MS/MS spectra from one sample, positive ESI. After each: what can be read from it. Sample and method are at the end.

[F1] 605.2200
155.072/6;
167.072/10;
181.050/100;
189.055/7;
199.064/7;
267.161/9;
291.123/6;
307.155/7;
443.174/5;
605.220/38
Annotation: Likely formula C28H38O13 ([M+Na]+, ion C28H38NaO13+). (p = 0.96). Retention time: 148 s.
Candidates for C28H38O13 [M+Na]+, with the chance of each: 17% Lyoniresinol 9'-glucoside, COc1cc(C2c3c(cc(OC)c(O)c3OC)CC(CO)C2COC2OC(CO)C(O)C(O)C2O)cc(OC)c1O | 13% Tortoside B (Manglieside E), COc1cc(C2OCC(Cc3cc(OC)c(OC4OC(CO)C(O)C(O)C4O)c(OC)c3)C2CO)cc(OC)c1O | 5% 5,5'-Dimethoxylariciresinol 4-O-glucoside, COc1cc(CC2COC(c3cc(OC)c(OC4OC(CO)C(O)C(O)C4O)c(OC)c3)C2CO)cc(OC)c1O | 5% COc1cc(C2CC(CO)C(Cc3cc(OC)c(OC4OC(CO)C(O)C(O)C4O)c(OC)c3)O2)cc(OC)c1O | 4% COc1cc(C2OCC(Cc3ccc(OC)c(OC4OC(CO)C(O)C(O)C4O)c3OC)C2CO)cc(OC)c1O | 56% none of these
Assigned peaks: 605.220 C28H38NaO13+ precursor | 307.155 C17H23O5+ | 291.123 C16H19O5+ | 267.161 C15H23O4+ | 189.055 C11H9O3+ | 181.050 C9H9O4+

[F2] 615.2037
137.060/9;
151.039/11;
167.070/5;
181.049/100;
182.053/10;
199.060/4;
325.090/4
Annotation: The ion is C31H35O13+. Class: Tannins. (p = 0.95). Retention time: 150 s.
Assigned peaks: 325.090 C15H17O8+ | 199.060 C9H11O5+ | 181.049 C9H9O4+ | 167.070 C9H11O3+ | 151.039 C8H7O3+ | 137.060 C8H9O2+

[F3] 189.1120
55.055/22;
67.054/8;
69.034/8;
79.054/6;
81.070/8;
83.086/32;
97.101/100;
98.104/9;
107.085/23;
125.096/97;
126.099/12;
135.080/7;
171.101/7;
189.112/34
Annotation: The ion is C9H17O4+. Class: Fatty Acyls. (p = 1.00). Retention time: 158 s.
Assigned peaks: 189.112 C9H17O4+ precursor | 171.101 C9H15O3+ (H2O lost) | 107.085 C8H11+ (CH6O4 lost) | 97.101 C7H13+ (C2H4O4 lost) | 83.086 C6H11+ | 81.070 C6H9+ | 79.054 C6H7+ | 69.034 C4H5O+ | 67.054 C5H7+ | 55.055 C4H7+

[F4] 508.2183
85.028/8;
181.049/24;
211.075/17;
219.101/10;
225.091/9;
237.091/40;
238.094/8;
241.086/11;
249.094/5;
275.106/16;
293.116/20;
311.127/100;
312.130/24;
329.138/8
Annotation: Likely formula C25H30O10 ([M+NH4]+, ion C25H34NO10+). Class: Diarylheptanoids. (p = 0.98). Retention time: 143 s.
Assigned peaks: 329.138 C19H21O5+ | 311.127 C19H19O4+ | 275.106 C19H15O2+ | 241.086 C15H13O3+ | 237.091 C16H13O2+ | 225.091 C15H13O2+ | 219.101 C13H15O3+ | 211.075 C14H11O2+ | 181.049 C9H9O4+ | 85.028 C4H5O2+

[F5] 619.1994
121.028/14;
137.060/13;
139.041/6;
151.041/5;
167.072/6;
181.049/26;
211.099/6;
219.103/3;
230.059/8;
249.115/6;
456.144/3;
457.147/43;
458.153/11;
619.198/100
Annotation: Likely formula C28H36O14 ([M+Na]+, ion C28H36NaO14+). Class: Lignan glycosides. This ion alone may not settle the call. (p = 0.93). Retention time: 145 s.
Assigned peaks: 619.198 C28H36NaO14+ precursor | 457.147 C22H26NaO9+ | 219.103 C13H15O3+ | 181.049 C9H9O4+ | 137.060 C8H9O2+ | 121.028 C7H5O2+

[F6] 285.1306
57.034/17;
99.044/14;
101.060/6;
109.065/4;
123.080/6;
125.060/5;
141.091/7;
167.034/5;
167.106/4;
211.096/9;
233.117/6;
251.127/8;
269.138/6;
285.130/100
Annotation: The ion is C14H21O6+. This ion alone may not settle the call. (p = 0.91). Retention time: 146 s.
Assigned peaks: 285.130 C14H21O6+ precursor | 211.096 C11H15O4+ (C3H6O2 lost) | 167.106 C10H15O2+ | 167.034 C8H7O4+ | 141.091 C8H13O2+ | 125.060 C7H9O2+ | 109.065 C7H9O+ | 101.060 C5H9O2+ | 99.044 C5H7O2+ | 57.034 C3H5O+

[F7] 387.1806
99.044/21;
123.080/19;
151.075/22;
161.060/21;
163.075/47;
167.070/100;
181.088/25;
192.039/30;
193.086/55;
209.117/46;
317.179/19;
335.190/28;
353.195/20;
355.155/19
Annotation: The ion is C22H27O6+. (p = 0.98). Retention time: 156 s.
Assigned peaks: 355.155 C21H23O5+ (CH4O lost) | 209.117 C12H17O3+ | 193.086 C11H13O3+ | 167.070 C9H11O3+ | 163.075 C10H11O2+ | 161.060 C10H9O2+ | 151.075 C9H11O2+ | 99.044 C5H7O2+

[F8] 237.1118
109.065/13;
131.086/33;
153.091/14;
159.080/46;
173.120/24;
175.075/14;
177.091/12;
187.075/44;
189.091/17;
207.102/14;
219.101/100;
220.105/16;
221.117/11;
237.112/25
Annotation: Likely formula C13H16O4 ([M+H]+, ion C13H17O4+). (p = 0.89). Retention time: 144 s.
Assigned peaks: 237.112 C13H17O4+ precursor | 219.101 C13H15O3+ (H2O lost) | 207.102 C12H15O3+ (CH2O lost) | 189.091 C12H13O2+ (CH4O2 lost) | 187.075 C12H11O2+ (CH6O2 lost) | 177.091 C11H13O2+ (C2H4O2 lost) | 175.075 C11H11O2+ (C2H6O2 lost) | 159.080 C11H11O+ (C2H6O3 lost) | 153.091 C9H13O2+ (C4H4O2 lost) | 131.086 C10H11+ | 109.065 C7H9O+

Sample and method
Source: Homo sapiens
Acquired on: Q Exactive
Preparation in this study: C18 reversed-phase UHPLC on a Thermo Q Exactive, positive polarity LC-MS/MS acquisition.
Study design: Untargeted metabolomics of human plasma and stool samples to study the effect of sleep and circadian disruption. Runs include plasma and stool samples plus solvent blanks, methanol QC and standard mix runs.
Method: C18 RP-UHPLC, positive mode, Q Exactive
Material: feces
Data set: ONR HumanStudy
